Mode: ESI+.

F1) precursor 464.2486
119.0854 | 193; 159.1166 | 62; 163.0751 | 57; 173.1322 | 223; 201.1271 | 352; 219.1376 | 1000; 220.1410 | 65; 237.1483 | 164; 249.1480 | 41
Fragments: 219.1376 C14H19O2+, 201.1271 C14H17O+. Likely formula C21H34O10 ([M+NH4]+, ion C21H38NO10+). Eluted at 8.6 min.

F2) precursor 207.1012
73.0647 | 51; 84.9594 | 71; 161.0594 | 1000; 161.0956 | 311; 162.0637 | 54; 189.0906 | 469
Main product ions: 189.0906 C12H13O2+, 161.0956 C11H13O+, 161.0594 C10H9O2+. The ion is C12H15O3+. Likely class: Benzofurans. Eluted at 8.7 min.

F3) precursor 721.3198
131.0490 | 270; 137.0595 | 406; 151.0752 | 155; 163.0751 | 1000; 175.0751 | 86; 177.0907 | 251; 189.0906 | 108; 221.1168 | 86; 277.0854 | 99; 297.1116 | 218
Assigned ions: 177.0907 C11H13O2+, 163.0751 C10H11O2+, 137.0595 C8H9O2+, 131.0490 C9H7O+. The ion is C40H49O12+. Eluted at 8.7 min.
Possible structures (probability): Dihydrodehydrodiconiferyl alcohol, COc1cc(C2Oc3c(OC)cc(CCCO)cc3C2CO)ccc1O as [2M+H]+, p=0.12; COc1cc(CC(CO)C(COCC2C(c3ccc(O)c(OC)c3)OC(c3ccc(O)c(OC)c3)C2CO)Cc2ccc(O)c(OC)c2)ccc1O as [M+H]+, p=0.08; none of these, p=0.80

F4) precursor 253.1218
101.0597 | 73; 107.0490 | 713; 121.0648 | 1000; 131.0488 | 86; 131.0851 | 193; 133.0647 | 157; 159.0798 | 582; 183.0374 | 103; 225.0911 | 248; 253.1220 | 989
Fragments: 121.0648 C8H9O+, 107.0490 C7H7O+. The ion is C17H17O2+. Eluted at 8.7 min.

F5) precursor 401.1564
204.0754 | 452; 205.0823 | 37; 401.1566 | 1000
Likely formula C20H26O7 ([M+Na]+, ion C20H26NaO7+). Eluted at 8.7 min.
Possible structures for C20H26O7 [M+Na]+ (probability): 4,7,9,9'-Tetrahydroxy-3,3'-dimethoxy-8-O-4'-neolignan, COc1cc(C(O)C(CO)Oc2ccc(CCCO)cc2OC)ccc1O, p=0.48; none of these, p=0.52

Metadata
Organisms in the study include: Aspergillaceae sp., Meruliaceae sp.
Acquired on: Q Exactive Plus
Study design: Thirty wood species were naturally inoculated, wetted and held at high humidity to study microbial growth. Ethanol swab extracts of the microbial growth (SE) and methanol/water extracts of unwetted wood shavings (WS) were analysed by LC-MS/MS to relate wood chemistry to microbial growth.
Extract: 50/50 methanol/water
Material: unwetted wood shavings
Title: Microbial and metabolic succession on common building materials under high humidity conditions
Keywords: metabolomics, built environment, wood
Accession: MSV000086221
